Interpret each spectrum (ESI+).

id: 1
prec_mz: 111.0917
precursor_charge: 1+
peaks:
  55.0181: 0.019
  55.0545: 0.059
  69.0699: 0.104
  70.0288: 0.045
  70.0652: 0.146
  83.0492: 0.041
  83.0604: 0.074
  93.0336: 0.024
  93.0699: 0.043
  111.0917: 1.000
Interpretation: The ion is C6H11N2+. Retention time: 320 s.
Peaks: 55.0545 C4H7+; 69.0699 C5H9+; 70.0652 C4H8N+; 83.0604 C4H7N2+; 111.0917 precursor

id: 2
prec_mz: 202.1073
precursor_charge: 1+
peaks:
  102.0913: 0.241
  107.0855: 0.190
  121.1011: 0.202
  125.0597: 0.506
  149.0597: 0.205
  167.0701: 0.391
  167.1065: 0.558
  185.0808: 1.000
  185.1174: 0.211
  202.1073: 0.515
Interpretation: The ion is C9H16NO4+. Retention time: 369 s.
Peaks: 107.0855 C8H11+; 125.0597 C7H9O2+; 149.0597 C9H9O2+; 167.0701 C9H11O3+; 185.0808 C9H13O4+; 202.1073 precursor

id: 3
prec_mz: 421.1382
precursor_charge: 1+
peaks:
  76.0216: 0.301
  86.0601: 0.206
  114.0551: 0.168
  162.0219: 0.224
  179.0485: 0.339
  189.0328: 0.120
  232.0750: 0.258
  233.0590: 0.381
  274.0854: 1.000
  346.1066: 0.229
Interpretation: C15H25N4O8S+; most likely C15H24N4O8S as [M+H]+. No structure assigned. Class: Carboxylic acids and derivatives. Retention time: 318 s.
Peaks: 76.0216 C2H6NS+; 86.0601 C4H8NO+; 114.0551 C5H8NO2+; 162.0219 C5H8NO3S+; 232.0750 C8H14N3O3S+; 233.0590 C8H13N2O4S+; 274.0854 C10H16N3O4S+; 346.1066 C13H20N3O6S+

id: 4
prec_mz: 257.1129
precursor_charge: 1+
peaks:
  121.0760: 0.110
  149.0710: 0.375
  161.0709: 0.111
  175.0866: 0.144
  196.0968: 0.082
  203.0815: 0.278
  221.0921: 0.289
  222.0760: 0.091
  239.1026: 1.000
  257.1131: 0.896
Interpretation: C11H17N2O5+; most likely C11H16N2O5 as [M+H]+. No structure assigned. Retention time: 354 s.
Peaks: 121.0760 C7H9N2+; 149.0710 C8H9N2O+; 161.0709 C9H9N2O+; 175.0866 C10H11N2O+; 196.0968 C10H14NO3+; 203.0815 C11H11N2O2+; 221.0921 C11H13N2O3+; 222.0760 C11H12NO4+; 239.1026 C11H15N2O4+; 257.1131 precursor

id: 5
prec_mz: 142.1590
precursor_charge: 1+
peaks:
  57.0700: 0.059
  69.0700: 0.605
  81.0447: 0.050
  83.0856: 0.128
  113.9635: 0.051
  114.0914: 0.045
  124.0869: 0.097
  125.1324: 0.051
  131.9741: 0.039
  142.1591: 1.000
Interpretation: The ion is C9H20N+. Retention time: 385 s.
Peaks: 57.0700 C4H9+; 69.0700 C5H9+; 83.0856 C6H11+; 125.1324 C9H17+; 142.1591 precursor

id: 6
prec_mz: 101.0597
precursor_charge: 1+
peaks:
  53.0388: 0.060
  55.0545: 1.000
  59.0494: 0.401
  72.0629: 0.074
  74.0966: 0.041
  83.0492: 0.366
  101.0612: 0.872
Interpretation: The ion is C5H9O2+. Class: Lactones. Possibly formed in the source. Retention time: 309 s.
Peaks: 53.0388 C4H5+; 55.0545 C4H7+; 59.0494 C3H7O+; 83.0492 C5H7O+

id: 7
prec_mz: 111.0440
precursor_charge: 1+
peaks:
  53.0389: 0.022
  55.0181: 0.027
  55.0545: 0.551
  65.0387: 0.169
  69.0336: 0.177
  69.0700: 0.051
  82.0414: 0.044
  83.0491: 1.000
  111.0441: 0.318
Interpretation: The ion is C6H7O2+. Possibly formed in the source. Retention time: 338 s.
Peaks: 55.0545 C4H7+; 65.0387 C5H5+; 69.0336 C4H5O+; 83.0491 C5H7O+; 111.0441 precursor

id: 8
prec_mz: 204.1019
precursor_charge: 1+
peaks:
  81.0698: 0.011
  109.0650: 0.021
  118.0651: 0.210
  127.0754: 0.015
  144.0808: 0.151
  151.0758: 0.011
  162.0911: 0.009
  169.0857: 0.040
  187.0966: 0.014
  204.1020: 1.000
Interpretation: The ion is C12H14NO2+. Retention time: 377 s.
Peaks: 81.0698 C6H9+; 109.0650 C7H9O+; 118.0651 C8H8N+; 127.0754 C7H11O2+; 144.0808 C10H10N+; 151.0758 C9H11O2+; 162.0911 C10H12NO+; 204.1020 precursor

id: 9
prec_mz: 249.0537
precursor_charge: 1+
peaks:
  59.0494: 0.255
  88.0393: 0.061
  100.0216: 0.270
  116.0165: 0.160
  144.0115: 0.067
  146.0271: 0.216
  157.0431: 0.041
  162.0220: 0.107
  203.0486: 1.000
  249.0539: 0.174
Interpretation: C8H13N2O5S+; most likely C8H12N2O5S as [M+H]+. No structure assigned. Class: Carboxylic acids and derivatives. Retention time: 308 s.
Possible structures for C8H12N2O5S [M+H]+ (probability): 0.17 CC1(C(=O)O)NC(C(=O)NCC(=O)O)CS1 (in silico); 0.03 O=C(O)CNC(=O)C1CSCC(C(=O)O)N1 (in silico); 0.80 something else
Peaks: 59.0494 C3H7O+; 88.0393 C3H6NO2+; 100.0216 C4H6NS+; 116.0165 C4H6NOS+; 144.0115 C5H6NO2S+; 146.0271 C5H8NO2S+; 157.0431 C6H9N2OS+; 162.0220 C5H8NO3S+; 203.0486 C7H11N2O3S+; 249.0539 precursor

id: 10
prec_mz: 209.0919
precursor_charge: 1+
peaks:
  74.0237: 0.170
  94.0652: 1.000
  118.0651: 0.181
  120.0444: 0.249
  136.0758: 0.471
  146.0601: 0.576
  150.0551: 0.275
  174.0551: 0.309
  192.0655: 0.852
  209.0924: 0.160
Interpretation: Level 2: Kynurenine | C10H12N2O3 | [M+H]+ | Nc1ccccc1C(=O)CC(N)C(=O)O. Class: Organic oxygen compounds > Organooxygen compounds. Retention time: 331 s.
Peaks: 74.0237 C2H4NO2+; 94.0652 C6H8N+ from *c1ccccc1N; 118.0651 C8H8N+; 120.0444 C7H6NO+ from *C(=O)c1ccccc1N; 136.0758 C8H10NO+ from *CC(=O)c1ccccc1N; 146.0601 C9H8NO+; 150.0551 C8H8NO2+; 174.0551 C10H8NO2+; 192.0655 C10H10NO3+; 209.0924 precursor

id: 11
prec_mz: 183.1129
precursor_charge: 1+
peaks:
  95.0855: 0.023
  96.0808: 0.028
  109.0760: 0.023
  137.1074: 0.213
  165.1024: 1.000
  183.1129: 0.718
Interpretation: C9H15N2O2+; most likely C9H14N2O2 as [M+H]+. No structure assigned. Class: Azoles. Retention time: 343 s.
Peaks: 137.1074 C8H13N2+; 165.1024 C9H13N2O+; 183.1129 precursor

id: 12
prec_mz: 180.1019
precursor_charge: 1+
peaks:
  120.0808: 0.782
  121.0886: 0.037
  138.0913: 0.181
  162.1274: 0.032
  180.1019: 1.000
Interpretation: The ion is C10H14NO2+. Retention time: 379 s.
Peaks: 120.0808 C8H10N+; 138.0913 C8H12NO+; 180.1019 precursor

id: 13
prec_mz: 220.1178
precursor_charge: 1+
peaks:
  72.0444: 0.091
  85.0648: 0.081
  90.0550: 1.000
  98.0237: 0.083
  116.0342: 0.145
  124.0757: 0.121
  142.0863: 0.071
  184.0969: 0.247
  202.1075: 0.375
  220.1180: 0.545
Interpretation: Neutral formula C9H17NO5 ([M+H]+); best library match pantothenic acid, SMILES CC(C)(CO)C(O)C(=O)NCCC(=O)O. (Organic oxygen compounds / Organooxygen compounds). Retention time: 365 s.
Peaks: 72.0444 C3H6NO+; 85.0648 C5H9O+; 90.0550 C3H8NO2+; 98.0237 C4H4NO2+; 116.0342 C4H6NO3+ from *C(=O)NCCC(=O)O; 124.0757 C7H10NO+; 142.0863 C7H12NO2+; 184.0969 C9H14NO3+; 202.1075 C9H16NO4+; 220.1180 precursor

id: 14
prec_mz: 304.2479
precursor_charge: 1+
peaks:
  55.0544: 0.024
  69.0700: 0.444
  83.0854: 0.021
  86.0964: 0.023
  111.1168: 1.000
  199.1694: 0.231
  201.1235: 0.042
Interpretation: The ion is C16H34NO4+. Class: Carboxylic acids and derivatives. Retention time: 349 s.
Peaks: 69.0700 C5H9+; 111.1168 C8H15+; 199.1694 C12H23O2+

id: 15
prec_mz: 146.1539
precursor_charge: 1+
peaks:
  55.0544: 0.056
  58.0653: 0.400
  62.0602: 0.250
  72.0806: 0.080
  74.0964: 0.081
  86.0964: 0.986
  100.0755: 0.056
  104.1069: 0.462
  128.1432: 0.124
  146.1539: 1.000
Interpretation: C8H20NO+; most likely C8H19NO as [M+H]+. No structure assigned. Class: Organonitrogen compounds. Retention time: 332 s.
Possible structures for C8H19NO [M+H]+ (probability): 0.31 N-ethyl-N-propylpropan-1-amine oxide, CCC[N+]([O-])(CC)CCC; 0.06 CCCC[N+](C)([O-])CCC (in silico); 0.63 something else
Peaks: 55.0544 C4H7+; 58.0653 C3H8N+; 62.0602 C2H8NO+; 72.0806 C4H10N+; 74.0964 C4H12N+; 86.0964 C5H12N+; 104.1069 C5H14NO+; 128.1432 C8H18N+; 146.1539 precursor

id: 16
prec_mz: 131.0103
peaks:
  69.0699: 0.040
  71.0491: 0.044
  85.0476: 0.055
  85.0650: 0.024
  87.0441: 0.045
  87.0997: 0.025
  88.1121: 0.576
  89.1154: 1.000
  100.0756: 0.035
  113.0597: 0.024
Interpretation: No annotation. Retention time: 361 s.

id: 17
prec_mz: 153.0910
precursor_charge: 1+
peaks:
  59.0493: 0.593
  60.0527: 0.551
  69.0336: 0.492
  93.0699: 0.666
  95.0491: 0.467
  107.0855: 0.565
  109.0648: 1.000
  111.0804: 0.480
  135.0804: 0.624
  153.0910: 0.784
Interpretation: The ion is C9H13O2+. Retention time: 385 s.
Peaks: 59.0493 C3H7O+; 69.0336 C4H5O+; 93.0699 C7H9+; 95.0491 C6H7O+; 107.0855 C8H11+; 109.0648 C7H9O+; 111.0804 C7H11O+; 135.0804 C9H11O+; 153.0910 precursor

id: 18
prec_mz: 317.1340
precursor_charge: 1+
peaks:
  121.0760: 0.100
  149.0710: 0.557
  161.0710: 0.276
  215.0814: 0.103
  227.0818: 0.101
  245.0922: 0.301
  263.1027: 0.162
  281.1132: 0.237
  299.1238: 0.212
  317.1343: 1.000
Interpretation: C13H21N2O7+; most likely C13H20N2O7 as [M+H]+. No structure assigned. Retention time: 340 s.
Peaks: 121.0760 C7H9N2+; 149.0710 C8H9N2O+; 161.0710 C9H9N2O+; 215.0814 C12H11N2O2+; 227.0818 C13H11N2O2+; 245.0922 C13H13N2O3+; 263.1027 C13H15N2O4+; 281.1132 C13H17N2O5+; 299.1238 C13H19N2O6+; 317.1343 precursor

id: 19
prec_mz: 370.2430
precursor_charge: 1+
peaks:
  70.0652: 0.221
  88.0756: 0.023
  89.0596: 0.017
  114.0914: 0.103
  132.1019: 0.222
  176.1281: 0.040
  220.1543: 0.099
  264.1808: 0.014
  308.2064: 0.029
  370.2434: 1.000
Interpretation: C16H36NO8+; most likely C16H35NO8 as [M+H]+. No structure assigned. Retention time: 363 s.
Possible structures for C16H35NO8 [M+H]+ (probability): 0.19 OCCOCCNCCOCCOCCOCCOCCOCCO; 0.14 OCCOCCOCCOCCNCCOCCOCCOCCO; 0.12 OCCOCCOCCN(CCOCCO)CCOCCOCCO; 0.03 OCCOCCOCCOCCN(CCOCCO)CCOCCO (in silico); 0.52 something else
Peaks: 70.0652 C4H8N+; 88.0756 C4H10NO+; 89.0596 C4H9O2+; 114.0914 C6H12NO+; 132.1019 C6H14NO2+; 176.1281 C8H18NO3+; 220.1543 C10H22NO4+; 264.1808 C12H26NO5+; 308.2064 C14H30NO6+; 370.2434 precursor

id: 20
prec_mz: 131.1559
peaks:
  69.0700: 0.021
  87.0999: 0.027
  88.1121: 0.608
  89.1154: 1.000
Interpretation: Not annotated. Retention time: 316 s.

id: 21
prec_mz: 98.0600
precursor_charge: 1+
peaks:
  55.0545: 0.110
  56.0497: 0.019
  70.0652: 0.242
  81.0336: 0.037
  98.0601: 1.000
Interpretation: The ion is C5H8NO+. Retention time: 349 s.
Peaks: 55.0545 C4H7+; 56.0497 C3H6N+; 70.0652 C4H8N+; 81.0336 C5H5O+; 98.0601 precursor

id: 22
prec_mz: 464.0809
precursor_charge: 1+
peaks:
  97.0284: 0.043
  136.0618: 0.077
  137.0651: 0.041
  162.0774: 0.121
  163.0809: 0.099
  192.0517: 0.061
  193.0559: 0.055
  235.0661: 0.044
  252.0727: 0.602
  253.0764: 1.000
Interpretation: [M+H]+ of C14H18N5O11P. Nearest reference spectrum 2-[[9-[(2S,3S,4R,5R)-3,4-dihydroxy-5-(phosphonooxymethyl)oxolan-2-yl]purin-6-yl]amino]butanedioic acid, O=C(O)CC(Nc1ncnc2c1ncn2C1OC(COP(=O)(O)O)C(O)C1O)C(=O)O; the fit is partial, so an isomer is as likely. Retention time: 324 s.
Peaks: 97.0284 C5H5O2+; 136.0618 C5H6N5+; 162.0774 C7H8N5+; 192.0517 C7H6N5O2+; 193.0559 C4H9N4O5+; 252.0727 C9H10N5O4+

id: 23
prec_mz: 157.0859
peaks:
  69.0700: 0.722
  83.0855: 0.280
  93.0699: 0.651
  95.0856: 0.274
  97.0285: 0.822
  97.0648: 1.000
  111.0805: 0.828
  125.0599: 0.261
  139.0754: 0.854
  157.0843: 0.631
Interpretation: No annotation. Retention time: 338 s.

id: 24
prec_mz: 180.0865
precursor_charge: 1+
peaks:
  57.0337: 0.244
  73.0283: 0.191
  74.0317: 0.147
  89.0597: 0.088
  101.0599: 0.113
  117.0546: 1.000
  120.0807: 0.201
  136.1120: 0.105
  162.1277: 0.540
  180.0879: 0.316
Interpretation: The ion is C6H14NO5+. Retention time: 359 s.
Possible structures for C6H10O5 [M+NH4]+ (probability): 0.06 (2-formyloxy-3-hydroxypropyl) acetate, CC(=O)OCC(CO)OC=O; 0.06 (2-formyloxy-3-methoxypropyl) formate, COCC(COC=O)OC=O; 0.05 (3-formyloxy-2-hydroxypropyl) acetate, CC(=O)OCC(O)COC=O (in silico); 0.04 (3-formyloxy-2-methoxypropyl) formate, COC(COC=O)COC=O; 0.79 something else
Peaks: 57.0337 C3H5O+; 73.0283 C3H5O2+; 89.0597 C4H9O2+; 101.0599 C5H9O2+; 117.0546 C5H9O3+; 180.0879 precursor

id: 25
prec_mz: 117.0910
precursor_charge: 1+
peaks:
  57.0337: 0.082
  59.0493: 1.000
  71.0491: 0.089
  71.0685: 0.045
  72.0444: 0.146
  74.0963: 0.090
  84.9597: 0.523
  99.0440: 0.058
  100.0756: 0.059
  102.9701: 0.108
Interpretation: The ion is C6H13O2+. Retention time: 375 s.
Peaks: 57.0337 C3H5O+; 59.0493 C3H7O+; 71.0491 C4H7O+

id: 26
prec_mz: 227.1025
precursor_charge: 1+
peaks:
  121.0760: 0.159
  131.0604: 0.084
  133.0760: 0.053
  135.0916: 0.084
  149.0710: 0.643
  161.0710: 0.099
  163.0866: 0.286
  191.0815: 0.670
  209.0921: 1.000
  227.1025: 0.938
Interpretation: C10H15N2O4+; most likely C10H14N2O4 as [M+H]+. No structure assigned. Retention time: 371 s.
Peaks: 121.0760 C7H9N2+; 131.0604 C8H7N2+; 133.0760 C8H9N2+; 135.0916 C8H11N2+; 149.0710 C8H9N2O+; 161.0710 C9H9N2O+; 163.0866 C9H11N2O+; 191.0815 C10H11N2O2+; 209.0921 C10H13N2O3+; 227.1025 precursor

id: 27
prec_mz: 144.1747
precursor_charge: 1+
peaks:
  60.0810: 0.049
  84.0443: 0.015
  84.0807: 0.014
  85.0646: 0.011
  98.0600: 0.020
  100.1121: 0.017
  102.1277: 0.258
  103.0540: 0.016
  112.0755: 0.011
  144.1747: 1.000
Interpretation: C9H22N+; most likely C9H21N as [M+H]+. No structure assigned. Class: Organonitrogen compounds. Retention time: 381 s.
Possible structures for C9H21N [M+H]+ (probability): 0.43 Tripropylamine, CCCN(CCC)CCC; 0.04 Triisopropylamine, CC(C)N(C(C)C)C(C)C; 0.53 something else
Peaks: 60.0810 C3H10N+; 100.1121 C6H14N+; 102.1277 C6H16N+; 144.1747 precursor

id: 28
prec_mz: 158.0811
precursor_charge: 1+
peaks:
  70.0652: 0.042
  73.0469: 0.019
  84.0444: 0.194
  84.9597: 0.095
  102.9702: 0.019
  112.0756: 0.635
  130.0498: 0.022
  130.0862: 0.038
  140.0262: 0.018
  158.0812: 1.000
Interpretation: The ion is C7H12NO3+. Class: Carboxylic acids and derivatives. Retention time: 360 s.
Possible structures (probability): 0.10 2-(ethylamino)pentanedioic acid, CCNC(CCC(=O)O)C(=O)O as [M+H-H2O]+; 0.06 1-ethyl-5-oxopyrrolidine-2-carboxylic acid, CCN1C(=O)CCC1C(=O)O as [M+H]+; 0.84 something else
Peaks: 70.0652 C4H8N+; 84.0444 C4H6NO+; 112.0756 C6H10NO+; 130.0862 C6H12NO2+; 158.0812 precursor

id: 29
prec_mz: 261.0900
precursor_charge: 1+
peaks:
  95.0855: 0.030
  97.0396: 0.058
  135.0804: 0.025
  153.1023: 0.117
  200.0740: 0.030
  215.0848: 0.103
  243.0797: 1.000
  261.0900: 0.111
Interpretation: C10H17N2O4S+; most likely C10H16N2O4S as [M+H]+. No structure assigned. Retention time: 334 s.
Possible structures for C10H16N2O4S [M+H]+ (probability): 0.46 Biotin sulfoxide, O=C(O)CCCCC1C2NC(=O)NC2C[S+]1[O-]; 0.54 something else
Peaks: 97.0396 C4H5N2O+; 153.1023 C8H13N2O+; 215.0848 C9H15N2O2S+; 243.0797 C10H15N2O3S+; 261.0900 precursor

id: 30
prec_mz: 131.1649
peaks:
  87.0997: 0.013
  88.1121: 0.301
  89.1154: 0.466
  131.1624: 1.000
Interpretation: No confident match or formula. Retention time: 320 s.

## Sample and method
Mass spectrometer: Q Exactive HF
Preparation in this study: Reverse phase Acquity HSS T3 column (2.1 x 150 mm, 1.8 um); A water with 0.1% formic acid, B methanol; Q Exactive HF, data dependent MS/MS, positive mode.
Method: reverse phase, positive mode, data dependent acquisition, Q Exactive HF
Run type: pooled QC
Project: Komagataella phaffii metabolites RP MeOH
